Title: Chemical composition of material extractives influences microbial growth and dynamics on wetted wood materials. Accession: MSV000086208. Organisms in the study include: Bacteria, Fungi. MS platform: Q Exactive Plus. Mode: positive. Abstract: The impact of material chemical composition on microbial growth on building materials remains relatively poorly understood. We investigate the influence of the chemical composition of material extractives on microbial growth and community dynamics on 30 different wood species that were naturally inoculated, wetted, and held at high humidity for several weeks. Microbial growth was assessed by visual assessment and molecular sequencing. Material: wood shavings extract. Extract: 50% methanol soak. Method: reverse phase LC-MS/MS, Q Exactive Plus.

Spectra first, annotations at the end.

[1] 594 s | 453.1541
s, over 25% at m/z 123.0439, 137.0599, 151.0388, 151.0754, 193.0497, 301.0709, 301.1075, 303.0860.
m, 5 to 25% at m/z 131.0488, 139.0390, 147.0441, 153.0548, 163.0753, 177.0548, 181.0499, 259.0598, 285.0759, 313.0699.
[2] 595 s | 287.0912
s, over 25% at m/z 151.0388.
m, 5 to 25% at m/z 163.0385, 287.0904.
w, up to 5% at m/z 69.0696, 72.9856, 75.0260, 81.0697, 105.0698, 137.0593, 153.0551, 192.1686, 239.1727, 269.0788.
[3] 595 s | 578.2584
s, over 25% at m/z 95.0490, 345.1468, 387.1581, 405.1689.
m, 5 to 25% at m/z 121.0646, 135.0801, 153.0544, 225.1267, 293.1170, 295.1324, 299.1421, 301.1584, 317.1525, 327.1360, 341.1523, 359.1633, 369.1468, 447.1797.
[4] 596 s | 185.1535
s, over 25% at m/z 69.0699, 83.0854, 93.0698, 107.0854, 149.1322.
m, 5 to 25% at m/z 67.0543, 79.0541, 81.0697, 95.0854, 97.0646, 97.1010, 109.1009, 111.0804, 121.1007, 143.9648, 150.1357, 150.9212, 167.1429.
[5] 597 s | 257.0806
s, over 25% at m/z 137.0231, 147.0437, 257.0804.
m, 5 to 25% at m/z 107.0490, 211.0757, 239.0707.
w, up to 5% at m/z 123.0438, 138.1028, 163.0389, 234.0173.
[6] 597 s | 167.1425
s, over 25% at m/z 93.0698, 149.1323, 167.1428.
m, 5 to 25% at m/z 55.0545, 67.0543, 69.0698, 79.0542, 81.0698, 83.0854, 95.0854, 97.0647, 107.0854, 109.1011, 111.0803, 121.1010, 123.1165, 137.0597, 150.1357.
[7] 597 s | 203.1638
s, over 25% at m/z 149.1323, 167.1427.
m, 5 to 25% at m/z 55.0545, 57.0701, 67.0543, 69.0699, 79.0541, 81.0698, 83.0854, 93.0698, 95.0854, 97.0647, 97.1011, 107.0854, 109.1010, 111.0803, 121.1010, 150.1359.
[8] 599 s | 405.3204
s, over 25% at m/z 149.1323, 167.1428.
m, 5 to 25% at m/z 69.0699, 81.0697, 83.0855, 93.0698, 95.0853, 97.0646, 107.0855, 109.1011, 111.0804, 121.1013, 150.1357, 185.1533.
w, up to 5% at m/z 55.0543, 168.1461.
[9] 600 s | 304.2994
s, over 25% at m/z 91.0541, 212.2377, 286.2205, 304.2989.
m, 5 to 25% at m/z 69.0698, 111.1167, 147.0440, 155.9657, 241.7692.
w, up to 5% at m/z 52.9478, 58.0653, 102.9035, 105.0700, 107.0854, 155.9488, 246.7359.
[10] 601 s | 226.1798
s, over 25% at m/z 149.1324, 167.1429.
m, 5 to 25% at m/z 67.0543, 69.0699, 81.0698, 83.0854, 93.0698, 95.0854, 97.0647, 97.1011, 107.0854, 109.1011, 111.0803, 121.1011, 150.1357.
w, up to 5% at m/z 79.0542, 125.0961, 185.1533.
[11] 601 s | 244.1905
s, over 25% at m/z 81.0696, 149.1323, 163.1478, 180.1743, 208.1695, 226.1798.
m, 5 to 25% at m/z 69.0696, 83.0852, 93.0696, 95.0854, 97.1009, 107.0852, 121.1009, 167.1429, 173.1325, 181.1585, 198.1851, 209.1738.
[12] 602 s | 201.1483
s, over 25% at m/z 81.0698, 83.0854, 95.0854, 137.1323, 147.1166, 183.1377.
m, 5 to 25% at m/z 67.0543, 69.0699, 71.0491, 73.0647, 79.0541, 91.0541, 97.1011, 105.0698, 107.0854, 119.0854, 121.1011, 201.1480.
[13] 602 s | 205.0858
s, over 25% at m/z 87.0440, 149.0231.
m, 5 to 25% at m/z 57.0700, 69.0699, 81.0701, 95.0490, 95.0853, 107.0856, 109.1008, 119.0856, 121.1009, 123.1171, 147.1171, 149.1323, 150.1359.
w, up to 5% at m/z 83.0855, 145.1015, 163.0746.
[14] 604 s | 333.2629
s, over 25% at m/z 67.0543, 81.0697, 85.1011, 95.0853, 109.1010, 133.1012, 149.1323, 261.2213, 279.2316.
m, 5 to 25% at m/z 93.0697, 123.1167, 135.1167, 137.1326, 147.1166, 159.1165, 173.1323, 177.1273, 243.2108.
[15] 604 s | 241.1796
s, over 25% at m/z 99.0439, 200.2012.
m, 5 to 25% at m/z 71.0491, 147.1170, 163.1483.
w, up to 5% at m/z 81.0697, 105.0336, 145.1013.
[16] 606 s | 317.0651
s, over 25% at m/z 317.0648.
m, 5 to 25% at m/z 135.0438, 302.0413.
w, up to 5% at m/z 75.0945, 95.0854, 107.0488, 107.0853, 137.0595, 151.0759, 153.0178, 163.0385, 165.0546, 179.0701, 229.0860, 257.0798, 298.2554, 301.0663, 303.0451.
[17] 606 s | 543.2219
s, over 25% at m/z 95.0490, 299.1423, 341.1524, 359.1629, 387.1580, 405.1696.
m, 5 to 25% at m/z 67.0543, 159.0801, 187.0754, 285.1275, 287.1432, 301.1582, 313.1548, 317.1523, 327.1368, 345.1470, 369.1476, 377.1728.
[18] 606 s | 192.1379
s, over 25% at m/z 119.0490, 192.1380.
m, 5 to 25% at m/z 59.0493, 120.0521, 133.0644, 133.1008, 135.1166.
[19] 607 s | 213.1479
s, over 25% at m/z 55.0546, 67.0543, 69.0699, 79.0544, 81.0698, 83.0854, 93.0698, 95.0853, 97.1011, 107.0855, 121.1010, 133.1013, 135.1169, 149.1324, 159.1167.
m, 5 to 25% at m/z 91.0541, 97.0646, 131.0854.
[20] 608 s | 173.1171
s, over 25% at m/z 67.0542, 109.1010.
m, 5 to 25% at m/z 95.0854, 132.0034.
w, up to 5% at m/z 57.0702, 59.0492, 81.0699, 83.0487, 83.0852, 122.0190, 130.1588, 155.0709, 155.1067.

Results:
1 (453.1541): Ion C25H25O8+, likely [M+H]+ of C25H24O8; structure open.
Peak assignments: 313.0699 = C17H13O6+; 303.0860 = C16H15O6+; 301.1075 = C17H17O5+; 301.0709 = C16H13O6+; 285.0759 = C16H13O5+; 259.0598 = C14H11O5+; 193.0497 = C10H9O4+; 181.0499 = C9H9O4+; 177.0548 = C10H9O3+; 163.0753 = C10H11O2+; 153.0548 = C8H9O3+; 151.0754 = C9H11O2+; 151.0388 = C8H7O3+; 147.0441 = C9H7O2+; 139.0390 = C7H7O3+; 137.0599 = C8H9O2+; 131.0488 = C9H7O+; 123.0439 = C7H7O2+
2 (287.0912): Ion C16H15O5+, likely [M+H]+ of C16H14O5; structure open.
Peak assignments: 287.0904 = precursor; 163.0385 = C9H7O3+; 153.0551 = C8H9O3+; 151.0388 = C8H7O3+; 137.0593 = C8H9O2+; 81.0697 = C6H9+
3 (578.2584): Ion C29H40NO11+, likely [M+NH4]+ of C29H36O11; structure open.
Peak assignments: 447.1797 = C27H27O6+; 317.1525 = C22H21O2+; 301.1584 = C22H21O+; 299.1421 = C22H19O+; 295.1324 = C19H19O3+; 293.1170 = C19H17O3+; 225.1267 = C16H17O+; 153.0544 = C8H9O3+; 135.0801 = C9H11O+; 121.0646 = C8H9O+; 95.0490 = C6H7O+
4 (185.1535): Composition C11H21O2+; not identified further. Likely class: Lactones. Possibly an in-source product of 8.
Peak assignments: 167.1429 = C11H19O+ (loss of H2O); 149.1322 = C11H17+ (loss of 2 H2O); 121.1007 = C9H13+ (loss of C2H8O2); 111.0804 = C7H11O+ (loss of C4H10O); 109.1009 = C8H13+ (loss of C3H8O2); 107.0854 = C8H11+ (loss of C3H10O2); 97.1010 = C7H13+ (loss of C4H8O2); 97.0646 = C6H9O+ (loss of C5H12O); 95.0854 = C7H11+ (loss of C4H10O2); 93.0698 = C7H9+ (loss of C4H12O2); 83.0854 = C6H11+; 81.0697 = C6H9+; 79.0541 = C6H7+; 69.0699 = C5H9+; 67.0543 = C5H7+
5 (257.0806): isoliquiritigenin, C15H12O4, [M+H]+, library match (level 2). SMILES c1cc(O)ccc1C=CC(=O)c1ccc(O)cc1O Alternative with the same formula: 1-(2,5-dihydroxyphenyl)-3-(4-hydroxyphenyl)prop-2-en-1-one (O=C(C=Cc1ccc(O)cc1)c1cc(O)ccc1O). (Phenylpropanoids and polyketides / Linear 1,3-diarylpropanoids).
Peak assignments: 257.0804 = precursor; 239.0707 = C15H11O3+ (loss of H2O); 211.0757 = C14H11O2+ (loss of CH2O2); 163.0389 = C9H7O3+ (loss of C6H6O); 147.0437 = C9H7O2+; 137.0231 = C7H5O3+
6 (167.1425): Composition C11H19O+; not identified further. Possibly formed in the source. Co-elutes with 4, which gives this ion as a fragment: possibly formed in the source.
Peak assignments: 167.1428 = precursor; 149.1323 = C11H17+ (loss of H2O); 123.1165 = C9H15+ (loss of C2H4O); 121.1010 = C9H13+ (loss of C2H6O); 111.0803 = C7H11O+ (loss of C4H8); 109.1011 = C8H13+ (loss of C3H6O); 107.0854 = C8H11+ (loss of C3H8O); 97.0647 = C6H9O+ (loss of C5H10); 95.0854 = C7H11+ (loss of C4H8O); 93.0698 = C7H9+ (loss of C4H10O); 83.0854 = C6H11+ (loss of C5H8O); 81.0698 = C6H9+ (loss of C5H10O); 79.0542 = C6H7+ (loss of C5H12O); 69.0698 = C5H9+ (loss of C6H10O); 67.0543 = C5H7+; 55.0545 = C4H7+
7 (203.1638): Ion C11H23O3+, likely [M+H]+ of C11H22O3; structure open.
Possible structures for C11H22O3 [M+H]+ (probability): 11-hydroxyundecanoic acid, O=C(O)CCCCCCCCCCO, p=0.41; other, p=0.59
Peak assignments: 167.1427 = C11H19O+ (loss of 2 H2O); 149.1323 = C11H17+ (loss of 3 H2O); 121.1010 = C9H13+ (loss of C2H10O3); 111.0803 = C7H11O+ (loss of C4H12O2); 109.1010 = C8H13+ (loss of C3H10O3); 107.0854 = C8H11+ (loss of C3H12O3); 97.1011 = C7H13+; 97.0647 = C6H9O+; 95.0854 = C7H11+; 93.0698 = C7H9+; 83.0854 = C6H11+; 81.0698 = C6H9+; 79.0541 = C6H7+; 69.0699 = C5H9+; 67.0543 = C5H7+; 57.0701 = C4H9+; 55.0545 = C4H7+
8 (405.3204): Ion C22H45O6+, likely [2M+H]+ of C11H22O3; structure open. Another ion of the same compound would help confirm this.
Peak assignments: 185.1533 = C11H21O2+; 167.1428 = C11H19O+; 149.1323 = C11H17+; 121.1013 = C9H13+; 111.0804 = C7H11O+; 109.1011 = C8H13+; 107.0855 = C8H11+; 97.0646 = C6H9O+; 95.0853 = C7H11+; 93.0698 = C7H9+; 83.0855 = C6H11+; 81.0697 = C6H9+; 69.0699 = C5H9+
9 (304.2994): Composition C21H38N+; not identified further. Likely class: Benzene and substituted derivatives.
Peak assignments: 304.2989 = precursor; 212.2377 = C14H30N+ (loss of C7H8); 111.1167 = C8H15+; 107.0854 = C8H11+; 105.0700 = C8H9+; 91.0541 = C7H7+; 69.0698 = C5H9+; 58.0653 = C3H8N+
10 (226.1798): Best ion formula, uncertain: C13H24NO2+. Co-elutes with 11, which gives this ion as a fragment: possibly formed in the source.
Peak assignments: 185.1533 = C11H21O2+ (loss of C2H3N); 167.1429 = C11H19O+ (loss of C2H5NO); 149.1324 = C11H17+ (loss of C2H7NO2); 125.0961 = C8H13O+; 121.1011 = C9H13+; 111.0803 = C7H11O+; 109.1011 = C8H13+; 107.0854 = C8H11+; 97.1011 = C7H13+; 97.0647 = C6H9O+; 95.0854 = C7H11+; 93.0698 = C7H9+; 83.0854 = C6H11+; 81.0698 = C6H9+; 79.0542 = C6H7+; 69.0699 = C5H9+; 67.0543 = C5H7+
11 (244.1905): Ion C13H26NO3+, likely [M+H]+ of C13H25NO3; structure open. Likely class: Fatty Acyls.
Possible structures for C13H25NO3 [M+H]+ (probability): 13-amino-13-oxotridecanoic acid, NC(=O)CCCCCCCCCCCC(=O)O (in silico), p=0.21; other, p=0.79
Peak assignments: 226.1798 = C13H24NO2+ (loss of H2O); 208.1695 = C13H22NO+ (loss of 2 H2O); 198.1851 = C12H24NO+ (loss of CH2O2); 181.1585 = C12H21O+ (loss of CH5NO2); 180.1743 = C12H22N+ (loss of CH2O2 + H2O); 173.1325 = C13H17+ (loss of H9NO3); 167.1429 = C11H19O+ (loss of C2H7NO2); 163.1478 = C12H19+ (loss of CH7NO3); 149.1323 = C11H17+ (loss of C2H9NO3); 121.1009 = C9H13+; 107.0852 = C8H11+; 97.1009 = C7H13+; 95.0854 = C7H11+; 93.0696 = C7H9+; 83.0852 = C6H11+; 81.0696 = C6H9+; 69.0696 = C5H9+
12 (201.1483): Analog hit: Brassylic acid | O=C(O)CCCCCCCCCCCC(=O)O | [M+H-H2O]+ | delta -26.0157 | -C2H2. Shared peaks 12, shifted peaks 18. Ion formula C11H21O3+. Treat the relationship as a lead only.
Peak assignments: 201.1480 = precursor; 183.1377 = C11H19O2+ (loss of H2O); 147.1166 = C11H15+ (loss of 3 H2O); 137.1323 = C10H17+ (loss of CH2O2 + H2O); 121.1011 = C9H13+ (loss of C2H8O3); 119.0854 = C9H11+ (loss of C2H10O3); 107.0854 = C8H11+ (loss of C3H10O3); 105.0698 = C8H9+ (loss of C3H12O3); 97.1011 = C7H13+; 95.0854 = C7H11+; 91.0541 = C7H7+; 83.0854 = C6H11+; 81.0698 = C6H9+; 79.0541 = C6H7+; 73.0647 = C4H9O+; 71.0491 = C4H7O+; 69.0699 = C5H9+; 67.0543 = C5H7+
13 (205.0858): Composition C12H13O3+; not identified further.
Possible structures for C12H14O4 [M+H-H2O]+ (probability): Monobutyl phthalate, CCCCOC(=O)c1ccccc1C(=O)O, p=0.15; other, p=0.85
Peak assignments: 163.0746 = C10H11O2+ (loss of C2H2O); 149.0231 = C8H5O3+ (loss of C4H8); 121.1009 = C9H13+ (loss of C3O3); 119.0856 = C9H11+ (loss of C3H2O3); 107.0856 = C8H11+ (loss of C4H2O3); 95.0490 = C6H7O+; 87.0440 = C4H7O2+; 81.0701 = C6H9+; 69.0699 = C5H9+; 57.0700 = C4H9+
14 (333.2629): Ion C18H37O5+, likely [M+H]+ of C18H36O5; structure open. Likely class: Fatty Acyls.
Possible structures for C18H36O5 [M+H]+ (probability): CCCCCC(O)C(O)CC(O)CCCCCCCCC(=O)O (in silico), p=0.05; 9,10,13-trihydroxystearic acid, CCCCCC(O)CCC(O)C(O)CCCCCCCC(=O)O, p=0.04; 9,12,13-trihydroxyoctadecanoic acid, CCCCCC(O)C(O)CCC(O)CCCCCCCC(=O)O (in silico), p=0.03; other, p=0.88
Peak assignments: 279.2316 = C18H31O2+ (loss of 3 H2O); 261.2213 = C18H29O+ (loss of H8O4); 243.2108 = C18H27+ (loss of H10O5); 177.1273 = C12H17O+; 173.1323 = C13H17+; 159.1165 = C12H15+; 149.1323 = C11H17+; 147.1166 = C11H15+; 137.1326 = C10H17+; 135.1167 = C10H15+; 133.1012 = C10H13+; 123.1167 = C9H15+; 109.1010 = C8H13+; 95.0853 = C7H11+; 93.0697 = C7H9+; 85.1011 = C6H13+; 81.0697 = C6H9+; 67.0543 = C5H7+
15 (241.1796): Ion C14H25O3+, likely [M+H]+ of C14H24O3; structure open.
Peak assignments: 163.1483 = C12H19+ (loss of C2H6O3); 147.1170 = C11H15+ (loss of C3H10O3); 99.0439 = C5H7O2+; 81.0697 = C6H9+; 71.0491 = C4H7O+
16 (317.0651): Composition C16H13O7+; not identified further.
Peak assignments: 317.0648 = precursor; 302.0413 = C15H10O7+•; 229.0860 = C14H13O3+ (loss of C2O4); 165.0546 = C9H9O3+; 163.0385 = C9H7O3+; 153.0178 = C7H5O4+; 137.0595 = C8H9O2+; 135.0438 = C8H7O2+; 107.0488 = C7H7O+
17 (543.2219): Composition C29H35O10+; not identified further.
Possible structures (probability): COC(=O)CC1C2(C)CC3(O)C(O)(C4=C5CC(=O)OC(c6ccoc6)C5(C)CCC4C13C)C(OC(C)=O)C2=O as [M+H]+, p=0.12; COC(=O)C(O)C1C(C)(C)C(OC(C)=O)C2(O)C(=O)C1(C)C1CCC3(C)C(c4ccoc4)OC(=O)CC3C13OC23 as [M+H-H2O]+, p=0.04; other, p=0.84
Peak assignments: 405.1696 = C25H25O5+; 377.1728 = C24H25O4+; 359.1629 = C24H23O3+; 345.1470 = C23H21O3+; 317.1523 = C22H21O2+; 301.1582 = C22H21O+; 299.1423 = C22H19O+; 287.1432 = C21H19O+; 285.1275 = C21H17O+; 187.0754 = C12H11O2+; 159.0801 = C11H11O+; 95.0490 = C6H7O+; 67.0543 = C5H7+
18 (192.1379): Composition C12H18NO+; not identified further. Likely class: Benzene and substituted derivatives.
Peak assignments: 192.1380 = precursor; 135.1166 = C10H15+ (loss of C2H3NO); 133.1008 = C10H13+ (loss of C2H5NO); 133.0644 = C9H9O+ (loss of C3H9N); 119.0490 = C8H7O+ (loss of C4H11N); 59.0493 = C3H7O+
19 (213.1479): Putatively Dodecanedioic acid (C12H22O4, [M+H-H2O]+): C(CCCCCCCCCC(=O)O)C(=O)O Chain isomers are possible.
Peak assignments: 159.1167 = C12H15+ (loss of 3 H2O); 149.1324 = C11H17+ (loss of CH2O2 + H2O); 135.1169 = C10H15+ (loss of C2H6O3); 133.1013 = C10H13+ (loss of C2H8O3); 131.0854 = C10H11+ (loss of C2H10O3); 121.1010 = C9H13+ (loss of C3H8O3); 107.0855 = C8H11+; 97.1011 = C7H13+; 97.0646 = C6H9O+; 95.0853 = C7H11+; 93.0698 = C7H9+; 91.0541 = C7H7+; 83.0854 = C6H11+; 81.0698 = C6H9+; 79.0544 = C6H7+; 69.0699 = C5H9+; 67.0543 = C5H7+; 55.0546 = C4H7+
20 (173.1171): Composition C9H17O3+; not identified further.
Peak assignments: 155.1067 = C9H15O2+ (loss of H2O); 109.1010 = C8H13+ (loss of CH2O2 + H2O); 95.0854 = C7H11+ (loss of C2H6O3); 81.0699 = C6H9+ (loss of C3H8O3); 67.0542 = C5H7+
